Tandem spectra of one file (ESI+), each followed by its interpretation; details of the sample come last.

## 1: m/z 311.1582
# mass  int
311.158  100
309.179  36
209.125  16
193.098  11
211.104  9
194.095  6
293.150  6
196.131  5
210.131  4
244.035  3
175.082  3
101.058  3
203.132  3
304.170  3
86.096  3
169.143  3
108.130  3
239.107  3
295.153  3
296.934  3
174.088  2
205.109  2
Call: No annotation. tR 2.7 min.

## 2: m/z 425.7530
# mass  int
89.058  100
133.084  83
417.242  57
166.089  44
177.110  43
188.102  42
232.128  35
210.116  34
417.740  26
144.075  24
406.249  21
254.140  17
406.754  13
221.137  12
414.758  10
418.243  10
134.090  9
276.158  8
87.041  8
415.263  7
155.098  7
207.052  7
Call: Unassigned. tR 3.4 min.

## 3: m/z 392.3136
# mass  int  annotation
392.315  100  C24H42NO3+ (precursor)
357.278  90  C24H37O2+ (H2O + NH3 lost)
374.304  64  C24H40NO2+ (H2O lost)
358.284  30
161.131  25  C12H17+
261.184  18  C17H25O2+ (C7H17NO lost)
215.174  17
375.312  16
133.099  15  C10H13+
149.131  14  C11H17+
235.167  12  C15H23O2+ (C9H19NO lost)
147.112  12
263.198  12  C17H27O2+ (C7H15NO lost)
339.272  9
176.148  9
121.098  8
81.069  8  C6H9+
173.130  7  C13H17+
175.110  7  C12H15O+
187.145  7  C14H19+
321.260  7
175.154  7
Call: C24H42NO3+; most likely C24H41NO3 as [M+H]+. No structure assigned. Likely class: Steroids and steroid derivatives. Confidence 0.93. tR 4.7 min.
Possible structures for C24H41NO3 [M+H]+ (probability): CC(CCC(=O)O)C1CCC2C3CCC4CC(N)CCC4(C)C3CC(O)C12C (0.06) | CC(CCC(=O)O)C1CCC2C3C(O)CC4CC(N)CCC4(C)C3CCC12C (0.05) | none of these (0.89)

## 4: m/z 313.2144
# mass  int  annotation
121.063  100  C8H9O+ (C13H20O lost)
313.213  82  C21H29O2+ (precursor)
295.205  31  C21H27O+ (H2O lost)
147.077  21  C10H11O+ (C11H18O lost)
161.094  12  C11H13O+ (C10H16O lost)
133.099  11  C10H13+ (C11H16O2 lost)
296.207  11
135.112  10
91.054  9  C7H7+
135.078  9  C9H11O+ (C12H18O lost)
122.066  9
179.140  9  C12H19O+ (C9H10O lost)
173.092  9
161.131  7  C12H17+ (C9H12O2 lost)
163.074  7  C10H11O2+ (C11H18 lost)
137.058  6  C8H9O2+ (C13H20 lost)
159.078  5  C11H11O+ (C10H18O lost)
229.155  4  C16H21O+ (C5H8O lost)
269.188  4  C19H25O+ (C2H4O lost)
105.069  4
107.088  4
175.109  4
Call: Ion formula C21H29O2+; adduct and structure open. Confidence 1.00. tR 5.3 min.

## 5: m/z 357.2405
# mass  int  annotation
121.063  100  C8H9O+
357.244  53
339.234  34
297.216  30  C21H29O+ (C2H4O2 lost)
149.130  30  C11H17+
321.220  27  C23H29O+ (2 H2O lost)
135.115  27  C10H15+
215.174  20
221.155  18
339.266  17
223.165  17  C14H23O2+ (C9H10O lost)
173.096  14  C12H13O+ (C11H20O2 lost)
131.084  14  C10H11+
175.147  13  C13H19+ (C10H14O3 lost)
340.231  13
107.084  12  C8H11+
249.185  12  C16H25O2+ (C7H8O lost)
314.183  12
161.133  12  C12H17+ (C11H16O3 lost)
248.166  12
147.113  11
133.100  11  C10H13+
Call: Ion formula C23H33O3+; adduct and structure open. Confidence 0.91. tR 5.4 min.
Possible structures for C23H32O3 [M+H]+ (probability): CC(=O)OC(C)C1CCC2C3CCC4=CC(=O)C=CC4(C)C3CCC12C (0.14) | CC(C)C(=O)OC1CCC2C3CCC4=CC(=O)C=CC4(C)C3CCC12C (0.06) | CCC(=O)OC1(C)CCC2C3CCC4=CC(=O)C=CC4(C)C3CCC21C (0.05) | none of these (0.75)

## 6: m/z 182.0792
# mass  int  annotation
164.068  100  C9H10NO2+ (H2O lost)
136.074  43  C8H10NO+ (CH2O2 lost)
182.080  13  C9H12NO3+ (precursor)
122.058  3
Call: C9H12NO3+; most likely C9H11NO3 as [M+H]+. No structure assigned. Confidence 0.99. tR 3.2 min.

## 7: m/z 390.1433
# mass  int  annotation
268.107  100
390.142  32  C22H20N3O4+ (precursor)
262.084  26  C17H12NO2+ (C5H8N2O2 lost)
135.042  25  C8H7O2+
169.074  14  C11H9N2+
263.089  13
269.109  13
204.080  11  C15H10N+ (C7H10N2O4 lost)
233.081  9
264.096  9
302.078  8  C19H12NO3+ (C3H8N2O lost)
240.112  7  C14H14N3O+ (C8H6O3 lost)
274.086  6  C18H12NO2+ (C4H8N2O2 lost)
232.075  6  C16H10NO+ (C6H10N2O3 lost)
205.084  5  C12H13O3+ (C10H7N3O lost)
250.083  5  C16H12NO2+ (C6H8N2O2 lost)
130.063  4  C9H8N+ indolylmethyl (quinolinium)
136.047  3
Call: [M+H]+ of Tadalafil (C22H19N3O4); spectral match. CN1CC(=O)N2C(Cc3c([nH]c4ccccc34)C2c2ccc3c(c2)OCO3)C1=O. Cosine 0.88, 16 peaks. tR 4.4 min.

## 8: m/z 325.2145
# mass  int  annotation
325.216  100  C22H29O2+ (precursor)
121.062  64  C8H9O+
123.115  30  C9H15+
267.171  20  C19H23O+ (C3H6O lost)
307.205  20  C22H27O+ (H2O lost)
217.157  19  C15H21O+ (C7H8O lost)
323.181  14
147.082  14
265.136  13
81.070  12  C6H9+
205.160  11
135.114  11  C10H15+ (C12H14O2 lost)
161.096  10  C11H13O+ (C11H16O lost)
147.113  10
173.093  9  C12H13O+ (C10H16O lost)
308.208  9
119.086  9  C9H11+
159.114  8  C12H15+ (C10H14O2 lost)
135.080  8  C9H11O+ (C13H18O lost)
297.219  7  C21H29O+ (CO lost)
163.148  7  C12H19+ (C10H10O2 lost)
189.162  6  C14H21+ (C8H8O2 lost)
Call: Ion formula C22H29O2+; adduct and structure open. Likely class: Steroids and steroid derivatives. Confidence 1.00. tR 5.1 min.

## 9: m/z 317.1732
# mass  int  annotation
169.099  100  C13H13+ (C6H12O4 lost)
171.114  60  C13H15+ (C6H10O4 lost)
195.116  48  C15H15+ (C4H10O4 lost)
221.130  47  C17H17+ (C2H8O4 lost)
299.162  44  C19H23O3+ (H2O lost)
197.130  42  C15H17+ (C4H8O4 lost)
281.152  41  C19H21O2+ (2 H2O lost)
239.142  39  C17H19O+ (C2H6O3 lost)
143.084  35  C11H11+ (C8H14O4 lost)
263.142  33  C19H19O+ (3 H2O lost)
211.146  32  C16H19+ (C3H6O4 lost)
185.130  30  C14H17+ (C5H8O4 lost)
213.125  28  C15H17O+ (C4H8O3 lost)
317.175  22  C19H25O4+ (precursor)
157.098  21
257.151  18  C17H21O2+ (C2H4O2 lost)
165.067  18  C13H9+ (C6H16O4 lost)
170.103  17
171.080  14  C12H11O+ (C7H14O3 lost)
156.089  13
300.166  12
173.097  12  C12H13O+ (C7H12O3 lost)
Call: Ion formula C19H25O4+; adduct and structure open. Confidence 1.00. tR 3.4 min.

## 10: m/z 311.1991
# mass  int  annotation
311.199  100  C21H27O2+ (precursor)
121.063  29  C8H9O+ (C13H18O lost)
293.189  29  C21H25O+ (H2O lost)
147.078  20  C10H11O+ (C11H16O lost)
177.125  14  C12H17O+ (C9H10O lost)
135.077  13  C9H11O+ (C12H16O lost)
173.095  12  C12H13O+ (C9H14O lost)
253.158  11  C18H21O+ (C3H6O lost)
171.081  10
159.078  8  C11H11O+ (C10H16O lost)
133.100  8  C10H13+ (C11H14O2 lost)
109.100  8  C8H13+
161.094  7  C11H13O+ (C10H14O lost)
137.095  7  C9H13O+ (C12H14O lost)
203.139  7  C14H19O+ (C7H8O lost)
294.193  6
223.112  6
151.109  5  C10H15O+ (C11H12O lost)
148.083  5
107.086  5  C8H11+
269.187  5  C19H25O+ (C2H2O lost)
145.064  5  C10H9O+ (C11H18O lost)
Call: Ion formula C21H27O2+; adduct and structure open. Possibly formed in the source. Confidence 1.00. tR 4.3 min.

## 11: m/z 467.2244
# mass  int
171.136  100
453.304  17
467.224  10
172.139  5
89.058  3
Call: No annotation. tR 5.0 min.

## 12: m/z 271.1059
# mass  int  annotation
180.079  100  C13H10N+ (C2H5NO3 lost)
210.089  46  C14H12NO+ (CH3NO2 lost)
254.081  32  C15H12NO3+ (NH3 lost)
182.095  22  C13H12N+ (C2H3NO3 lost)
253.096  20  C15H13N2O2+ (H2O lost)
181.084  16
236.069  14  C15H10NO2+ (H2O + NH3 lost)
211.093  8
167.072  7
255.082  5
179.071  4
183.099  4
208.074  3  C14H10NO+ (CH5NO2 lost)
Call: Putatively 10,11-Dihydro-10,11-dihydroxycarbamazepine (C15H14N2O3, [M+H]+): NC(=O)N1c2ccccc2C(O)C(O)c2ccccc21. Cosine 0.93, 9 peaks. tR 3.1 min.

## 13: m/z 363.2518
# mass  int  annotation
345.241  100  C22H33O3+ (H2O lost)
299.235  64  C21H31O+ (CH2O2 + H2O lost)
363.251  39  C22H35O4+ (precursor)
327.231  29  C22H31O2+ (2 H2O lost)
281.225  28  C21H29+ (CH6O4 lost)
346.244  20
317.246  12  C21H33O2+ (CH2O2 lost)
171.115  11  C13H15+ (C9H20O4 lost)
253.192  10  C19H25+ (C3H10O4 lost)
145.099  8  C11H13+
255.208  7  C19H27+ (C3H8O4 lost)
173.132  5  C13H17+ (C9H18O4 lost)
147.114  5
239.180  5
300.237  5
137.092  5
119.082  4
347.253  4
121.104  4
157.100  4
211.146  4
199.147  4  C15H19+ (C7H16O4 lost)
Call: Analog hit: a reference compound | C=CC1(C)CC(O)C2(CCC3C(C)(C(=O)O)CCCC3(C)C2=O)C1 | [M+H]+ | delta +28.0313 | +C2H4. Likely C22H34O4, observed as [M+H]+. Treat the relationship as a lead only. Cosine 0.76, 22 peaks. tR 4.8 min.

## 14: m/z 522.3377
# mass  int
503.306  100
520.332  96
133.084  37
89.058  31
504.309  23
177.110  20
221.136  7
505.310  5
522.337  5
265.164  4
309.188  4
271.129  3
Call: No confident match or formula. tR 3.0 min.

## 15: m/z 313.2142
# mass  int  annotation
313.213  100  C21H29O2+ (precursor)
295.204  38  C21H27O+ (H2O lost)
145.100  20  C11H13+ (C10H16O2 lost)
255.169  14  C18H23O+ (C3H6O lost)
195.141  11
271.201  11  C19H27O+ (C2H2O lost)
133.100  9  C10H13+ (C11H16O2 lost)
143.084  9  C11H11+ (C10H18O2 lost)
171.115  9  C13H15+ (C8H14O2 lost)
256.179  9
311.177  9
157.097  8
189.124  8  C13H17O+ (C8H12O lost)
131.083  8  C10H11+ (C11H18O2 lost)
95.083  8
135.113  8
151.104  8
175.111  8  C12H15O+ (C9H14O lost)
296.213  7
188.152  7
109.064  7  C7H9O+
173.094  7  C12H13O+ (C9H16O lost)
Call: Ion formula C21H29O2+; adduct and structure open. Confidence 0.99. tR 4.6 min.

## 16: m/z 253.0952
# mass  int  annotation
210.089  100  C14H12NO+ (HNCO lost)
253.096  80  C15H13N2O2+ (precursor)
208.074  23  C14H10NO+ (CH3NO lost)
209.082  23
211.092  20
167.070  7
181.091  5
195.065  5
207.066  4
182.096  4  C13H12N+ (C2HNO2 lost)
181.057  3
Call: C15H12N2O2, [M+H]+: 2-Hydroxycarbamazepine or an isomer (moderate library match). NC(=O)N1c2ccccc2C=Cc2cc(O)ccc21 Alternative with the same formula: 3-Hydroxycarbamazepine (NC(=O)N1c2ccccc2C=Cc2ccc(O)cc21). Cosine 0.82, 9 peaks. tR 2.8 min.

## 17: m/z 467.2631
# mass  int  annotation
245.151  100  C16H21O2+
269.151  95
203.105  67  C13H15O2+
251.142  66  C18H19O+
183.115  58  C14H15+
157.100  46  C12H13+
315.157  45
209.131  42  C16H17+
199.146  35  C15H19+
297.146  30
233.129  29  C18H17+
227.142  28  C16H19O+
273.143  27  C17H21O3+ (C8H18O5 lost)
287.162  27  C18H23O3+ (C7H16O5 lost)
333.168  27  C19H25O5+ (C6H14O3 lost)
155.083  27  C12H11+
159.116  21  C12H15+
229.121  21  C15H17O2+
270.156  20
143.084  18  C11H11+
145.099  15  C11H13+
207.115  14  C16H15+
Call: C25H39O8+; most likely C25H38O8 as [M+H]+. No structure assigned. Confidence 0.95. tR 4.5 min.

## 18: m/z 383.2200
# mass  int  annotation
337.216  100  C23H29O2+ (CH2O2 lost)
319.205  33  C23H27O+ (CH2O2 + H2O lost)
338.219  24
121.062  21  C8H9O+
147.078  20  C10H11O+
135.079  19  C9H11O+
173.095  16  C12H13O+
383.218  15  C24H31O4+ (precursor)
365.210  14  C24H29O3+ (H2O lost)
347.199  12  C24H27O2+ (2 H2O lost)
265.155  12  C19H21O+ (C5H10O3 lost)
121.100  11  C9H13+
145.100  11  C11H13+
135.115  11  C10H15+
381.185  11
159.115  8  C12H15+
211.110  8  C15H15O+ (C9H16O3 lost)
320.209  8
171.077  7
227.140  7  C16H19O+ (C8H12O3 lost)
161.130  7  C12H17+
225.123  7  C16H17O+ (C8H14O3 lost)
Call: Ion formula C24H31O4+; adduct and structure open. Confidence 0.98. tR 4.7 min.
Possible structures (probability): CC(C=CC(=O)O)C1CCC2C3C(O)CC4=CC(=O)C=CC4(C)C3CC(O)C12C as [M+H-H2O]+ (0.10) | CC(C=CC(=O)O)C1CCC2C3CCC4=CC(=O)C=CC4(C)C3CC(=O)C12C as [M+H]+ (in silico) (0.09) | none of these (0.81)

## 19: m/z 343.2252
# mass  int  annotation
121.063  100  C8H9O+
147.078  97  C10H11O+ (C12H20O2 lost)
343.225  91  C22H31O3+ (precursor)
325.214  89  C22H29O2+ (H2O lost)
267.172  64  C19H23O+ (C3H8O2 lost)
341.209  60
173.094  59  C12H13O+ (C10H18O2 lost)
307.203  33  C22H27O+ (2 H2O lost)
171.079  30  C12H11O+ (C10H20O2 lost)
326.219  29
295.203  28  C21H27O+ (CH4O2 lost)
111.078  26  C7H11O+
207.136  24  C13H19O2+ (C9H12O lost)
161.093  22
323.197  22
265.156  21  C19H21O+ (C3H10O2 lost)
133.100  20  C10H13+
135.080  18  C9H11O+
159.078  15  C11H11O+ (C11H20O2 lost)
191.139  15
123.114  15  C9H15+
324.201  14
Call: Ion formula C22H31O3+; adduct and structure open. Confidence 1.00. tR 4.4 min.

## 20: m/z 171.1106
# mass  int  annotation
126.090  100  C7H12NO+ (CH3NO lost)
154.084  54  C8H12NO2+ (NH3 lost)
148.019  11
126.054  6  C6H8NO2+ (C2H7N lost)
171.109  4
125.064  4
155.095  3
Call: C8H14N2O2, seen as [M+H]+; assigned to Levetiracetam, CCC(C(N)=O)N1CCCC1=O. Confidence 0.92. tR 2.2 min.
Possible structures for C8H14N2O2 [M+H]+ (probability): Levetiracetam, CCC(C(N)=O)N1CCCC1=O (0.92) | none of these (0.08)

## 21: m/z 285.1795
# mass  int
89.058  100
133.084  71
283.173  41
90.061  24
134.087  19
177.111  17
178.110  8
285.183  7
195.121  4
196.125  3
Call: Ion formula C14H25N2O4+; adduct and structure open. Another ion of the same compound would help confirm this. Confidence 0.91. tR 2.4 min.

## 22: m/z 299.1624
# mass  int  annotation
197.130  100  C15H17+ (C4H6O3 lost)
299.164  65  C19H23O3+ (precursor)
281.153  57  C19H21O2+ (H2O lost)
195.116  52  C15H15+ (C4H8O3 lost)
211.147  44  C16H19+ (C3H4O3 lost)
239.140  42  C17H19O+ (C2H4O2 lost)
169.097  29
155.082  29
180.091  22
157.099  21  C12H13+ (C7H10O3 lost)
221.130  19  C17H17+ (C2H6O3 lost)
171.115  19  C13H15+ (C6H8O3 lost)
193.100  17  C15H13+ (C4H10O3 lost)
263.140  16  C19H19O+ (2 H2O lost)
179.083  13  C14H11+ (C5H12O3 lost)
263.116  12
198.135  11
240.142  11
202.090  11
235.145  11  C18H19+ (CH2O2 + H2O lost)
145.101  10  C11H13+ (C8H10O3 lost)
156.092  10
Call: Ion formula C19H23O3+; adduct and structure open. Confidence 1.00. tR 3.4 min.

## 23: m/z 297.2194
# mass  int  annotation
297.220  100  C21H29O+ (precursor)
163.146  92  C12H19+ (C9H10O lost)
121.063  80  C8H9O+ (C13H20 lost)
147.079  50  C10H11O+ (C11H18 lost)
173.095  40  C12H13O+ (C9H16 lost)
109.100  22  C8H13+ (C13H16O lost)
175.149  16
135.077  15
93.069  13  C7H9+
145.061  13
159.078  13  C11H11O+ (C10H18 lost)
81.069  12  C6H9+
187.108  12  C13H15O+ (C8H14 lost)
149.132  10  C11H17+ (C10H12O lost)
174.096  9
135.117  9  C10H15+ (C11H14O lost)
177.163  8  C13H21+ (C8H8O lost)
123.115  8  C9H15+ (C12H14O lost)
164.150  7
122.065  7
97.101  7  C7H13+
121.104  6
Call: Ion formula C21H29O+; adduct and structure open. Confidence 1.00. tR 5.1 min.
Possible structures (probability): CCC1(O)CCC2C3CCC4=CC(=O)C=CC4(C)C3CCC21C as [M+H-H2O]+ (0.11) | CC=C1CCC2C3CCC4=CC(=O)C=CC4(C)C3CCC12C as [M+H]+ (0.07) | 17beta-Hydroxy-7alpha,17-dimethylandrosta-1,4-dien-3-one, CC1CC2=CC(=O)C=CC2(C)C2CCC3(C)C(CCC3(C)O)C12 as [M+H-H2O]+ (0.05) | none of these (0.77)

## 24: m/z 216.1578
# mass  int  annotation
216.157  100  C11H22NO3+ (precursor)
180.136  22  C11H18NO+ (2 H2O lost)
126.090  9  C7H12NO+ (C4H10O2 lost)
152.141  9  C10H18N+ (CH2O2 + H2O lost)
198.150  3
137.131  3  C10H17+ (CH5NO3 lost)
181.140  2
153.144  1
135.115  1  C10H15+ (CH7NO3 lost)
136.118  1
160.954  1
154.121  1  C9H16NO+ (C2H6O2 lost)
95.084  1
111.082  1
163.108  1
97.069  1
Call: Ion formula C11H22NO3+; adduct and structure open. Confidence 1.00. tR 2.9 min.

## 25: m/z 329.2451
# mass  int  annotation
329.244  100  C22H33O2+ (precursor)
255.209  92  C19H27+ (C3H6O2 lost)
173.128  23
175.147  23  C13H19+ (C9H14O2 lost)
311.236  21  C22H31O+ (H2O lost)
161.130  20  C12H17+ (C10H16O2 lost)
145.101  19  C11H13+ (C11H20O2 lost)
98.982  19
149.133  18  C11H17+ (C11H16O2 lost)
199.141  16
147.114  15
107.083  15
131.086  15  C10H11+ (C12H22O2 lost)
133.100  14  C10H13+ (C12H20O2 lost)
159.116  12  C12H15+ (C10H18O2 lost)
256.217  11
312.234  11
253.200  10
235.166  10  C15H23O2+ (C7H10 lost)
254.195  9
148.119  9
207.138  8  C13H19O2+ (C9H14 lost)
Call: Ion formula C22H33O2+; adduct and structure open. Confidence 0.94. tR 5.0 min.

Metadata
Sample origin: Homo sapiens
Mass spectrometer: maXis
Study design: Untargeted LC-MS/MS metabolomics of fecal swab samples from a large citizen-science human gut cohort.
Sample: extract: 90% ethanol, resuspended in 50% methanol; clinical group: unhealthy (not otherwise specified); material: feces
Dataset: AmericanGut3K dataset
Tags: Fecal
Repository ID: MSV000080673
